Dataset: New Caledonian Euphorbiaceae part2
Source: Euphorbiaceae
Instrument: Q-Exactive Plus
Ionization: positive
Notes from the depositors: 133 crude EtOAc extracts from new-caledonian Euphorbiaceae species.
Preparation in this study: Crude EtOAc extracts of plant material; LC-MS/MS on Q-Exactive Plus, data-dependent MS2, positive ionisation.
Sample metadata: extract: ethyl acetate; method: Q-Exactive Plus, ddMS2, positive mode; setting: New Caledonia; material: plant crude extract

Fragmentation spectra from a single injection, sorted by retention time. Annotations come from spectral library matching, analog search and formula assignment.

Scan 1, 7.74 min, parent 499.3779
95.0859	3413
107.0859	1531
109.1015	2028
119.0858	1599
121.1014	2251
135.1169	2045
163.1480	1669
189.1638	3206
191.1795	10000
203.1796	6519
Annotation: C32H50O4, seen as [M+H]+. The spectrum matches Ursolic acid 3-acetate, C1=C2C3C(C)C(C)CCC3(C(=O)O)CCC2(C)C2(C)CCC3C(C)(C)C(OC(C)=O)CCC3(C)C2C1 (MSI level 2). Alternative with the same formula: Oleanolic acid 3-acetate (CC(=O)OC1CCC2(C)C(CCC3(C)C2CC=C2C4CC(C)(C)CCC4(C(=O)O)CCC23C)C1(C)C).
Peak assignments: 203.1796 C15H23+; 191.1795 C14H23+; 189.1638 C14H21+; 163.1480 C12H19+; 135.1169 C10H15+; 119.0858 C9H11+; 109.1015 C8H13+; 107.0859 C8H11+; 95.0859 C7H11+

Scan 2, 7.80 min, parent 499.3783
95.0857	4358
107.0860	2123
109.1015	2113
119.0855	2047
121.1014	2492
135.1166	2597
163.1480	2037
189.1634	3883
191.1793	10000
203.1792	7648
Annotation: [M+H]+ of C32H50O4. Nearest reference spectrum Ursolic acid 3-acetate, CC(=O)OC1CCC2(C)C(CCC3(C)C2CC=C2C4C(C)C(C)CCC4(C(=O)O)CCC23C)C1(C)C; the fit is partial, so an isomer is as likely. Could also be Oleanolic acid 3-acetate (CC(=O)OC1CCC2(C)C(CCC3(C)C2CC=C2C4CC(C)(C)CCC4(C(=O)O)CCC23C)C1(C)C).
Peak assignments: 203.1792 C15H23+; 191.1793 C14H23+; 189.1634 C14H21+; 163.1480 C12H19+; 135.1166 C10H15+; 119.0855 C9H11+; 109.1015 C8H13+; 107.0860 C8H11+; 95.0857 C7H11+

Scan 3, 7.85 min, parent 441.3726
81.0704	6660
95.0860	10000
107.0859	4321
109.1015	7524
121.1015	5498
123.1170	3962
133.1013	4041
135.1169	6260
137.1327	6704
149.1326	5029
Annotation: [M+H-2H2O]+ of C30H52O4. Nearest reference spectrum Protopanaxatriol, CC(C)=CCCC(C)(O)C1CCC2(C)C1C(O)CC1C3(C)CCC(O)C(C)(C)C3C(O)CC12C; the fit is partial, so an isomer is as likely.
Peak assignments: 149.1326 C11H17+; 135.1169 C10H15+; 133.1013 C10H13+; 123.1170 C9H15+; 109.1015 C8H13+; 107.0859 C8H11+; 95.0860 C7H11+; 81.0704 C6H9+

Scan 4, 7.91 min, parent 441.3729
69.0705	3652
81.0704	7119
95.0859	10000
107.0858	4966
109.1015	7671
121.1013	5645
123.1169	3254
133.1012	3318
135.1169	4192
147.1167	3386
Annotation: Level 2: Protopanaxatriol | C30H52O4 | [M+H-2H2O]+ | CC(C)=CCCC(C)(O)C1CCC2(C)C1C(O)CC1C3(C)CCC(O)C(C)(C)C3C(O)CC12C.
Peak assignments: 147.1167 C11H15+; 135.1169 C10H15+; 133.1012 C10H13+; 123.1169 C9H15+; 109.1015 C8H13+; 107.0858 C8H11+; 95.0859 C7H11+; 81.0704 C6H9+; 69.0705 C5H9+ from *CC=C(C)C

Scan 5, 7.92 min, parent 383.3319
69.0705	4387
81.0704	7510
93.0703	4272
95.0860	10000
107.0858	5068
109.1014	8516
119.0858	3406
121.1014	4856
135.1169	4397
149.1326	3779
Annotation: 24-oxocholesterol (LMST01010133), C27H44O2, [M+H-H2O]+, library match (level 2). SMILES C1C=C2CC(O)CCC2(C)C2CCC3(C)C(C(C)CCC(=O)C(C)C)CCC3C12 Isomers are not excluded.
Peak assignments: 149.1326 C11H17+; 135.1169 C10H15+; 119.0858 C9H11+; 109.1014 C8H13+; 107.0858 C8H11+; 95.0860 C7H11+; 93.0703 C7H9+; 81.0704 C6H9+; 69.0705 C5H9+

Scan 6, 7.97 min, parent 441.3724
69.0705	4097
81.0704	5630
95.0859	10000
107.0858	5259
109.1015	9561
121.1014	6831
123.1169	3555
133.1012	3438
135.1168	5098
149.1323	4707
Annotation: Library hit: Protopanaxatriol; C30H52O4; [M+H-2H2O]+; CC(C)=CCCC(C)(O)C1CCC2(C)C1C(O)CC1C3(C)CCC(O)C(C)(C)C3C(O)CC12C.
Peak assignments: 149.1323 C11H17+; 135.1168 C10H15+; 133.1012 C10H13+; 123.1169 C9H15+; 109.1015 C8H13+; 107.0858 C8H11+; 95.0859 C7H11+; 81.0704 C6H9+; 69.0705 C5H9+

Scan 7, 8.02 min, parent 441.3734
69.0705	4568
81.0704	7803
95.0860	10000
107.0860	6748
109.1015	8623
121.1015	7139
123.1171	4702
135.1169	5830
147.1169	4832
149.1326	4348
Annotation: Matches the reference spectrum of Protopanaxatriol. Formula C30H52O4, ion [M+H-2H2O]+, structure CC(C)=CCCC(C)(O)C1CCC2(C)C1C(O)CC1C3(C)CCC(O)C(C)(C)C3C(O)CC12C. Regioisomers cannot be ruled out by MS2.
Peak assignments: 149.1326 C11H17+; 147.1169 C11H15+; 135.1169 C10H15+; 123.1171 C9H15+; 109.1015 C8H13+; 107.0860 C8H11+; 95.0860 C7H11+; 81.0704 C6H9+; 69.0705 C5H9+

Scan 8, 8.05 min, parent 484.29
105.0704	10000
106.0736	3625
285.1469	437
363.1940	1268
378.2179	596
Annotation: Unassigned.

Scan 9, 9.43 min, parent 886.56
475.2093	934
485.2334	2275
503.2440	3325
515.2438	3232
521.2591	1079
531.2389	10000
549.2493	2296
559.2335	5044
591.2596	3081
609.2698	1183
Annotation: Unassigned.

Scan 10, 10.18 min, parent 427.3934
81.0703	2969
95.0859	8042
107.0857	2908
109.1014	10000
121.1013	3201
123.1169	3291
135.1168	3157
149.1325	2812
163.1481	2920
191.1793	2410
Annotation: Level 3: C30H50O | [M+H]+ | lanosterol or isomer | CC(C)=CCCC(C)C1CCC2(C)C3=C(CCC12C)C1(C)CCC(O)C(C)(C)C1CC3.
Peak assignments: 191.1793 C14H23+; 149.1325 C11H17+; 135.1168 C10H15+; 123.1169 C9H15+; 109.1014 C8H13+; 107.0857 C8H11+; 95.0859 C7H11+; 81.0703 C6H9+

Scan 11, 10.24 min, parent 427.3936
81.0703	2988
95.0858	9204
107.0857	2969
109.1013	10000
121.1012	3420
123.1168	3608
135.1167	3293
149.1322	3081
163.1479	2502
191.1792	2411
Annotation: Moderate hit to lanosterol, C12(C)CCC(O)C(C)(C)C1CCC1=C2CCC2(C)C(C(C)CCC=C(C)C)CCC12C; C30H50O as [M+H]+. The formula is firmer than the structure.
Peak assignments: 191.1792 C14H23+; 149.1322 C11H17+; 135.1167 C10H15+; 123.1168 C9H15+; 109.1013 C8H13+; 107.0857 C8H11+; 95.0858 C7H11+; 81.0703 C6H9+

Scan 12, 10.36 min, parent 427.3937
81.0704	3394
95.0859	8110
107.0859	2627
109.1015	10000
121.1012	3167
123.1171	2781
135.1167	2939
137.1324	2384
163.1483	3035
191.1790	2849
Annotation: Formula C30H50O, ion [M+H]+. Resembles lanosterol (CC(C)=CCCC(C)C1CCC2(C)C3=C(CCC12C)C1(C)CCC(O)C(C)(C)C1CC3) but not peak for peak; possibly an isomer.
Peak assignments: 191.1790 C14H23+; 137.1324 C10H17+; 135.1167 C10H15+; 123.1171 C9H15+; 109.1015 C8H13+; 107.0859 C8H11+; 95.0859 C7H11+; 81.0704 C6H9+
